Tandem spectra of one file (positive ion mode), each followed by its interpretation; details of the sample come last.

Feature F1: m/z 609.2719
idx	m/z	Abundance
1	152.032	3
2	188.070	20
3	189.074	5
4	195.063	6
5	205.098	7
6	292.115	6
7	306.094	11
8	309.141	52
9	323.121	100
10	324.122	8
No confident match or formula. Elutes at 0.9 min.

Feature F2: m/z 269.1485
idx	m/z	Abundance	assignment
1	61.040	33
2	84.044	55	C4H6NO+
3	84.081	25	C5H10N+
4	95.085	44	C7H11+
5	121.028	30	C7H5O2+
6	123.080	40	C8H11O+
7	130.050	100	C5H8NO3+
8	164.107	90	C10H14NO+
9	250.143	28
10	269.149	61	C13H21N2O4+ (precursor)
Best ion formula, uncertain: C13H21N2O4+. Class: Carboxylic acids and derivatives. Elutes at 0.9 min.

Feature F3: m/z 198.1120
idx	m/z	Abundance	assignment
1	85.028	24	C4H5O2+
2	93.070	18	C7H9+
3	95.085	34	C7H11+
4	134.096	23	C9H12N+
5	138.091	57	C8H12NO+
6	151.086	24
7	152.082	32
8	152.107	52	C9H14NO+
9	180.101	45	C10H14NO2+
10	198.112	100	C10H16NO3+ (precursor)
Best formula C10H15NO3 as [M+H]+; not identified further. Elutes at 1.0 min.

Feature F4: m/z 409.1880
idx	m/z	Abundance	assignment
1	61.040	3
2	107.049	4	C7H7O+
3	144.080	3
4	146.060	22	C9H8NO+
5	171.065	3
6	188.070	100	C11H10NO2+
7	189.074	6
8	205.097	25	C11H13N2O2+
9	231.068	4
10	392.137	3
Composition C22H25N4O4+; not identified further. Class: Indoles and derivatives. Elutes at 1.0 min.
Structure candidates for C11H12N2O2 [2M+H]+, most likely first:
- 30% Tryptophan, NC(Cc1c[nH]c2ccccc12)C(=O)O
- 70% not listed

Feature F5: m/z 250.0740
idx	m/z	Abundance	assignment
1	61.040	57
2	76.022	62	C2H6NS+
3	118.032	66	C4H8NOS+
4	119.016	47	C4H7O2S+
5	129.054	53	C6H9O3+
6	144.048	100	C6H10NOS+
7	146.027	35	C5H8NO2S+
8	162.058	42	C6H12NO2S+
9	191.037	39	C7H11O4S+
10	204.069	60	C8H14NO3S+
Likely formula C9H15NO5S ([M+H]+, ion C9H16NO5S+). Class: Carboxylic acids and derivatives. Elutes at 1.0 min.
Structure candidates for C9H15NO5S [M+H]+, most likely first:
- 16% CC(=O)NC(CSCC(C)C(=O)O)C(=O)O
- 10% 3-[(2R)-2-acetamido-2-carboxyethyl]sulfanylbutanoic acid, CC(=O)NC(CSC(C)CC(=O)O)C(=O)O
- 74% not listed

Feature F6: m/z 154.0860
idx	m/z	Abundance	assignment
1	81.070	26	C6H9+
2	93.070	17	C7H9+
3	109.065	25	C7H9O+
4	110.060	19	C6H8NO+
5	111.044	14	C6H7O2+
6	126.055	19	C6H8NO2+
7	126.091	23	C7H12NO+
8	136.076	36	C8H10NO+
9	137.060	13	C8H9O2+
10	154.086	100	C8H12NO2+ (precursor)
Composition C8H12NO2+; not identified further. Elutes at 1.0 min.

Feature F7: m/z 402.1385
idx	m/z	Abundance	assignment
1	114.066	4
2	123.044	8	C7H7O2+
3	131.049	5	C9H7O+
4	141.019	4
5	147.043	6	C9H7O2+
6	149.060	68	C9H9O2+
7	191.070	27	C11H11O3+
8	208.061	5	C10H10NO4+
9	209.081	100	C11H13O4+
10	210.084	6
Likely formula C17H20O10 ([M+NH4]+, ion C17H24NO10+). Elutes at 1.0 min.
Structure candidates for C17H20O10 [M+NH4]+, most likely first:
- 18% O=C1CCC(Cc2ccc(O)c(OC3OC(C(=O)O)C(O)C(O)C3O)c2)O1
- 10% O=C1CCC(Cc2ccc(OC3OC(C(=O)O)C(O)C(O)C3O)c(O)c2)O1
- 72% not listed

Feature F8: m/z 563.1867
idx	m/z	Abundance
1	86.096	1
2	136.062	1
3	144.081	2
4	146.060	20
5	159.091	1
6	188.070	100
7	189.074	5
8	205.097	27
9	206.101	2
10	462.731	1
No annotation. Elutes at 1.0 min.

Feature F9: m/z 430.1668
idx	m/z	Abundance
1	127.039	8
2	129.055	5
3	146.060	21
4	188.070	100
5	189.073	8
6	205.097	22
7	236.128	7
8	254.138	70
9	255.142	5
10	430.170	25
Not annotated. Elutes at 1.0 min.

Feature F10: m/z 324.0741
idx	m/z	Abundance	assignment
1	61.040	14
2	117.070	11	C9H9+
3	131.049	100	C9H7O+
4	149.060	40	C9H9O2+
5	163.075	12	C10H11O2+
6	191.070	9
7	209.080	14
8	229.016	57	C9H9O5S+
9	243.032	8	C10H11O5S+
10	289.037	41	C11H13O7S+
Likely formula C11H14O8S ([M+NH4]+, ion C11H18NO8S+). Elutes at 1.0 min.
Structure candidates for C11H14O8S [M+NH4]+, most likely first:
- 25% 4-hydroxy-5-(4-hydroxy-3-sulfooxyphenyl)pentanoic acid, O=C(O)CCC(O)Cc1ccc(O)c(OS(=O)(=O)O)c1
- 7% 4-Hydroxy-5-(3',4'-dihydroxyphenyl)-valeric acid 4'-sulfate, O=C(O)CCC(O)Cc1ccc(OS(=O)(=O)O)c(O)c1
- 3% 4-hydroxy-5-(dihydroxyphenyl)-valeric acid-O-sulphate, O=C(CCC(O)Cc1ccc(O)c(O)c1)OS(=O)(=O)O
- 65% not listed

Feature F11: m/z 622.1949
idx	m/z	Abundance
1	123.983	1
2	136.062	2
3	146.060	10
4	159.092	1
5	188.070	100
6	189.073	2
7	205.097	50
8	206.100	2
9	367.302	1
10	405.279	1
No confident match or formula. Elutes at 1.0 min.

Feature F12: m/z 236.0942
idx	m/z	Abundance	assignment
1	61.040	33
2	69.070	46	C5H9+
3	84.045	31	C4H6NO+
4	88.039	28	C3H6NO2+
5	105.000	41	C3H5O2S+
6	115.075	62	C6H11O2+
7	128.107	31	C7H14NO+
8	130.050	98	C5H8NO3+
9	131.052	100	C6H11OS+
10	177.058	82	C7H13O3S+
Likely formula C9H17NO4S ([M+H]+, ion C9H18NO4S+). Class: Carboxylic acids and derivatives. Elutes at 1.0 min.
Structure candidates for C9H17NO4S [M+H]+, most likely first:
- 38% 6-(2-amino-2-carboxyethyl)sulfanylhexanoic acid, NC(CSCCCCCC(=O)O)C(=O)O
- 62% not listed

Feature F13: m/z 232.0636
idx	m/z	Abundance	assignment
1	61.040	15
2	72.081	100	C4H10N+
3	85.028	11	C4H5O2+
4	134.060	15	C8H8NO+
5	137.060	10	C8H9O2+
6	144.048	38	C6H10NOS+
7	151.075	16	C9H11O2+
8	155.070	9	C8H11O3+
9	162.058	16	C6H12NO2S+
10	168.048	10	C8H10NOS+
Composition C9H14NO4S+; not identified further. Elutes at 1.0 min.
Structure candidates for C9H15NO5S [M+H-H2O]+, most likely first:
- 7% CC(=O)NC(CSCC(C)C(=O)O)C(=O)O
- 3% CC(=O)NC(CSCCCC(=O)O)C(=O)O (in silico)
- 90% not listed

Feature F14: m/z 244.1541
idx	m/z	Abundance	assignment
1	83.049	15	C5H7O+
2	84.081	37	C5H10N+
3	85.028	100	C4H5O2+
4	98.096	11	C6H12N+
5	114.066	17
6	131.052	30
7	164.082	14
8	185.081	31	C9H13O4+
9	212.085	25
10	244.154	23	C12H22NO4+ (precursor)
[M+H]+ of CAR 5:1, C12H21NO4 (rule-based lipid annotation). Double-bond position and branching are not determined. Elutes at 1.1 min.

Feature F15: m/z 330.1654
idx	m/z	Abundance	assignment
1	60.045	33	C2H6NO+
2	84.044	21	C4H6NO+
3	86.096	58	C5H12N+
4	88.039	11	C3H6NO2+
5	106.050	100	C3H8NO3+
6	129.066	8	C5H9N2O2+
7	141.066	7	C6H9N2O2+
8	197.128	53	C10H17N2O2+
9	225.123	8	C11H17N2O3+
10	312.154	8	C14H22N3O5+
Composition C14H24N3O6+; not identified further. Class: Carboxylic acids and derivatives. Elutes at 1.1 min.
Structure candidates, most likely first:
- 12% Glu-Leu-Ser, CC(C)CC(NC(=O)C(N)CCC(=O)O)C(=O)NC(CO)C(=O)O as [M+H-H2O]+
- 7% CC(C)CC(NC(=O)C1CCC(=O)N1)C(=O)NC(CO)C(=O)O as [M+H]+ (in silico)
- 4% Glu-Ile-Ser, CCC(C)C(NC(=O)C(N)CCC(=O)O)C(=O)NC(CO)C(=O)O as [M+H-H2O]+
- 77% not listed

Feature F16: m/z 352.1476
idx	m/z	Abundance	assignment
1	128.032	60	C3H7NNaO3+
2	136.076	12	C8H10NO+
3	141.091	10	C8H13O2+
4	182.081	11	C9H12NO3+
5	219.110	18	C10H16N2NaO2+
6	224.023	21
7	247.105	33	C11H16N2NaO3+
8	248.034	7
9	334.135	18
10	352.148	100	C14H23N3NaO6+ (precursor)
Likely formula C14H23N3O6 ([M+Na]+, ion C14H23N3NaO6+). Elutes at 1.1 min.

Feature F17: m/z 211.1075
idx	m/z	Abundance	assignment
1	70.065	28	C4H8N+
2	81.034	4	C5H5O+
3	86.060	14	C4H8NO+
4	98.060	6	C5H8NO+
5	105.033	4	C7H5O+
6	114.055	8	C5H8NO2+
7	165.055	2	C9H9O3+
8	168.946	4
9	180.064	2
10	211.108	100	C10H15N2O3+ (precursor)
Composition C10H15N2O3+; not identified further. Class: Carboxylic acids and derivatives. Elutes at 1.1 min.

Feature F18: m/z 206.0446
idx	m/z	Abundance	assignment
1	84.960	8
2	129.054	7
3	144.081	7
4	146.060	42
5	147.064	7
6	163.003	11
7	178.050	100	C9H8NO3+
8	188.070	45
9	189.074	9
10	206.045	82	C10H8NO4+ (precursor)
Likely formula C10H7NO4 ([M+H]+, ion C10H8NO4+). Elutes at 1.1 min.
Structure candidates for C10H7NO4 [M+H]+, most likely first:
- 22% xanthurenic acid, O=C(O)c1cc(O)c2cccc(O)c2n1
- 4% 6-hydroxykynurenic acid, O=C(O)c1cc(=O)c2cc(O)ccc2[nH]1
- 74% not listed

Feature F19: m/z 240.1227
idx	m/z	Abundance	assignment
1	57.034	21	C3H5O+
2	61.040	12
3	91.054	16	C7H7+
4	105.033	16	C7H5O+
5	109.065	23	C7H9O+
6	130.050	15	C5H8NO3+
7	137.060	100	C8H9O2+
8	147.080	17	C10H11O+
9	180.065	11	C9H10NO3+
10	240.123	16	C12H18NO4+ (precursor)
Likely formula C12H17NO4 ([M+H]+, ion C12H18NO4+). Elutes at 1.1 min.

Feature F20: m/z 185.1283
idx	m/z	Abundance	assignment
1	84.960	5
2	85.028	7	C4H5O2+
3	98.060	8	C5H8NO+
4	100.076	7	C5H10NO+
5	107.086	4
6	125.107	25	C7H13N2+
7	126.091	100	C7H12NO+
8	127.094	4
9	143.118	13	C7H15N2O+
10	185.128	18	C9H17N2O2+ (precursor)
Composition C9H17N2O2+; not identified further. Elutes at 1.1 min.

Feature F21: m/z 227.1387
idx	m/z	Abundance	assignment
1	100.112	6	C6H14N+
2	114.066	14
3	125.071	88	C6H9N2O+
4	151.039	73
5	152.042	24
6	153.066	17	C7H9N2O2+
7	209.129	100	C11H17N2O2+
8	210.075	6
9	210.132	7
10	227.139	15	C11H19N2O3+ (precursor)
Likely formula C11H18N2O3 ([M+H]+, ion C11H19N2O3+). Elutes at 1.2 min.
Structure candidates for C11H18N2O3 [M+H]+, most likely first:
- 7% cyclo(2-Hydroxy-Pro-Leu), CC(C)CC1NC(=O)C2(O)CCCN2C1=O
- 6% Cyclo-(L-Pro-4-OH-Leu), CC(C)(O)CC1NC(=O)C2CCCN2C1=O
- 87% not listed

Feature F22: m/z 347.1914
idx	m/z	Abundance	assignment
1	60.045	20	C2H6NO+
2	84.044	12	C4H6NO+
3	85.028	16	C4H5O2+
4	86.096	31	C5H12N+
5	88.039	6	C3H6NO2+
6	102.091	9	C5H12NO+
7	106.050	100	C3H8NO3+
8	197.128	42	C10H17N2O2+
9	225.123	11	C11H17N2O3+
10	312.154	13	C14H22N3O5+
Likely formula C14H23N3O6 ([M+NH4]+, ion C14H27N4O6+). Elutes at 1.2 min.
Structure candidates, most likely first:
- 5% Gln-Ile-Ser, CCC(C)C(NC(=O)C(N)CCC(N)=O)C(=O)NC(CO)C(=O)O as [M+H]+
- 5% Gln-Leu-Ser, CC(C)CC(NC(=O)C(N)CCC(N)=O)C(=O)NC(CO)C(=O)O as [M+H]+
- 4% CC(C)CC(NC(=O)C1CCC(=O)N1)C(=O)NC(CO)C(=O)O as [M+NH4]+ (in silico)
- 86% not listed

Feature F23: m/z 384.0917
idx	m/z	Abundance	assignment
1	61.040	11
2	85.028	10	C4H5O2+
3	100.076	7	C5H10NO+
4	127.075	7	C7H11O2+
5	141.018	9	C6H5O4+
6	162.055	100	C9H8NO2+
7	163.059	5
8	190.050	28	C10H8NO3+
9	208.060	30	C10H10NO4+
10	208.133	5
Likely formula C16H17NO10 ([M+H]+, ion C16H18NO10+). Class: Organooxygen compounds. Elutes at 1.2 min.

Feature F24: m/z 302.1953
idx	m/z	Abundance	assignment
1	60.081	13	C3H10N+
2	81.070	20	C6H9+
3	85.028	100	C4H5O2+
4	95.085	15	C7H11+
5	123.080	11	C8H11O+
6	127.075	5	C7H11O2+
7	137.060	5	C8H9O2+
8	141.091	5	C8H13O2+
9	225.112	11	C12H17O4+
10	302.195	67	C15H28NO5+ (precursor)
Fragments are those of a acylcarnitine. Mass fits CAR 8:1;O, C15H27NO5, as [M+H]+. Elutes at 1.2 min.

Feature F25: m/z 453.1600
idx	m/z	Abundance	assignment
1	120.081	100	C8H10N+
2	127.050	51	C5H7N2O2+
3	136.076	34	C8H10NO+
4	145.061	60	C5H9N2O3+
5	166.086	91	C9H12NO2+
6	173.056	84	C6H9N2O4+
7	238.074	44	C14H10N2O2+•
8	277.154	37	C15H21N2O3+
9	281.113	39	C13H17N2O5+
10	288.082	74	C10H14N3O7+
Likely formula C19H24N4O9 ([M+H]+, ion C19H25N4O9+). Elutes at 1.2 min.
Structure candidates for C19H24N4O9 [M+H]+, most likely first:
- 7% NCC(=O)NC(CC(=O)O)C(=O)NC(CC(=O)O)C(=O)NC(Cc1ccccc1)C(=O)O (in silico)
- 4% NC(CC(=O)O)C(=O)NCC(=O)NC(CC(=O)O)C(=O)NC(Cc1ccccc1)C(=O)O (in silico)
- 89% not listed

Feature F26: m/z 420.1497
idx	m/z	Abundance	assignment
1	61.040	69
2	91.054	11	C7H7+
3	123.044	12	C7H7O2+
4	131.085	17	C10H11+
5	145.101	15	C11H13+
6	149.060	77	C9H9O2+
7	191.070	26	C11H11O3+
8	191.106	31	C12H15O2+
9	198.076	16	C9H12NO4+
10	209.081	100	C11H13O4+
Likely formula C17H22O11 ([M+NH4]+, ion C17H26NO11+). Elutes at 1.2 min.
Structure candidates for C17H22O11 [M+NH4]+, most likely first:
- 18% O=C(CCC(O)Cc1ccc(O)c(O)c1)OC1OC(C(=O)O)C(O)C(O)C1O
- 4% O=C(CCC(O)Cc1cc(O)cc(O)c1)OC1OC(C(=O)O)C(O)C(O)C1O
- 78% not listed

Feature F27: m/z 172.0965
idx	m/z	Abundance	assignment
1	81.070	27	C6H9+
2	97.065	23	C6H9O+
3	100.076	35	C5H10NO+
4	109.065	35	C7H9O+
5	126.091	67	C7H12NO+
6	127.075	26	C7H11O2+
7	130.086	19	C6H12NO2+
8	137.060	23	C8H9O2+
9	154.086	100	C8H12NO2+
10	172.097	73	C8H14NO3+ (precursor)
Likely formula C8H13NO3 ([M+H]+, ion C8H14NO3+). Elutes at 1.2 min.

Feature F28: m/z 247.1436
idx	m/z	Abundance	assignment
1	60.081	47	C3H10N+
2	85.028	34
3	86.032	7
4	87.032	6
5	91.054	6
6	144.081	8	C10H10N+
7	146.060	46	C9H8NO+
8	188.070	100	C11H10NO2+
9	189.074	5
10	247.143	6	C14H19N2O2+ (precursor)
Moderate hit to Hypaphorine, C[N+](C)(C)C(Cc1c[nH]c2ccccc12)C(=O)[O-]; C14H18N2O2 as [M+H]+. The formula is firmer than the structure. Class: Organic acids and derivatives > Carboxylic acids and derivatives. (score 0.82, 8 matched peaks). Elutes at 1.2 min.

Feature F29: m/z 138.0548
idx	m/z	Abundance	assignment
1	67.055	25	C5H7+
2	82.065	19	C5H8N+
3	83.049	21	C5H7O+
4	93.070	21
5	95.049	36	C6H7O+
6	97.028	42	C5H5O2+
7	110.060	50	C6H8NO+
8	121.040	25
9	122.060	20
10	138.055	100	C7H8NO2+ (precursor)
Composition C7H8NO2+; not identified further. Elutes at 1.2 min.

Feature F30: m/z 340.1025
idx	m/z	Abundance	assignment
1	127.075	8	C7H11O2+
2	128.078	6
3	132.044	37	C8H6NO+
4	141.018	4	C6H5O4+
5	164.070	100	C9H10NO2+
6	176.070	11	C10H10NO2+
7	188.071	5	C11H10NO2+
8	206.081	7	C11H12NO3+
9	229.074	5
10	322.092	5	C15H16NO7+
Likely formula C15H17NO8 ([M+H]+, ion C15H18NO8+). Elutes at 1.2 min.

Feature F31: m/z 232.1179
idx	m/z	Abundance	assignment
1	61.040	34
2	99.044	38	C5H7O2+
3	130.050	32
4	137.060	20	C8H9O2+
5	148.060	31
6	151.075	20	C9H11O2+
7	154.086	28	C8H12NO2+
8	155.070	100	C8H11O3+
9	197.081	24	C10H13O4+
10	215.092	45	C10H15O5+
Composition C10H18NO5+; not identified further. Elutes at 1.2 min.

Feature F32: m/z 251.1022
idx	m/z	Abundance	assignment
1	87.055	25	C3H7N2O+
2	88.039	45	C3H6NO2+
3	91.054	100	C7H7+
4	95.085	15	C7H11+
5	105.033	17	C7H5O+
6	133.060	36	C4H9N2O3+
7	177.054	23	C10H9O3+
8	233.093	14	C12H13N2O3+
9	234.076	31	C12H12NO4+
10	251.102	14	C12H15N2O4+ (precursor)
Likely formula C12H14N2O4 ([M+H]+, ion C12H15N2O4+). Class: Carboxylic acids and derivatives. Elutes at 1.2 min.
Structure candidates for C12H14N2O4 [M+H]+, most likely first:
- 47% 4-amino-4-oxo-2-[(2-phenylacetyl)amino]butanoic acid, NC(=O)CC(NC(=O)Cc1ccccc1)C(=O)O
- 4% 2-amino-4-oxo-4-[(2-phenylacetyl)amino]butanoic acid, NC(CC(=O)NC(=O)Cc1ccccc1)C(=O)O
- 49% not listed

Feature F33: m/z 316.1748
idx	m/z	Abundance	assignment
1	60.081	16	C3H10N+
2	81.070	10	C6H9+
3	85.028	100	C4H5O2+
4	109.065	20	C7H9O+
5	137.060	36	C8H9O2+
6	155.070	32	C8H11O3+
7	173.081	11	C8H13O4+
8	216.123	17	C10H18NO4+
9	239.091	9	C12H15O5+
10	316.175	75	C15H26NO6+ (precursor)
[M+H]+ of CAR 8:2;O2, C15H25NO6 (rule-based lipid annotation). The places of the oxygens and of any double bond are not determined. Elutes at 1.3 min.

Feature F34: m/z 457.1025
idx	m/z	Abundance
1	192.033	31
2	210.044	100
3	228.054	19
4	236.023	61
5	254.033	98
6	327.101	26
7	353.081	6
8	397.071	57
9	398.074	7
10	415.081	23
Unknown. Elutes at 1.3 min.

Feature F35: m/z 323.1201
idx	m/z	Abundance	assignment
1	120.081	17	C8H10N+
2	144.081	100	C10H10N+
3	166.086	24	C9H12NO2+
4	185.107	29	C12H13N2+
5	195.063	16	C8H12NaO4+
6	276.122	12
7	288.122	13
8	305.149	15
9	306.094	24	C13H17NNaO6+
10	323.121	97	C13H20N2NaO6+ (precursor)
Likely formula C13H20N2O6 ([M+Na]+, ion C13H20N2NaO6+). Class: Carboxylic acids and derivatives. Elutes at 1.3 min.

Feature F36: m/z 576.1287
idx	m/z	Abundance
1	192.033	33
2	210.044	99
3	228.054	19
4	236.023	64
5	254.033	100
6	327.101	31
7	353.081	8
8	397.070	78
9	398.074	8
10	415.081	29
Not annotated. Elutes at 1.3 min.

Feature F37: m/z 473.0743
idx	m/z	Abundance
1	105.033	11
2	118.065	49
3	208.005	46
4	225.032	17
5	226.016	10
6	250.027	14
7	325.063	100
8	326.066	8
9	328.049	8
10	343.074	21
Unassigned. Elutes at 1.3 min.

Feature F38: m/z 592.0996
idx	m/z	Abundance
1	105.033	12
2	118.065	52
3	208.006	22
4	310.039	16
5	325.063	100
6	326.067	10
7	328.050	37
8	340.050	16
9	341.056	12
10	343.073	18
No confident match or formula. Elutes at 1.3 min.

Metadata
Species: Homo sapiens
Acquired on: Q Exactive
Sample metadata: clinical group: type 1 diabetes, overweight; method: C18 RP-UHPLC, positive mode, Q Exactive; material: urine
Data set: IIN - Seed Urine Data
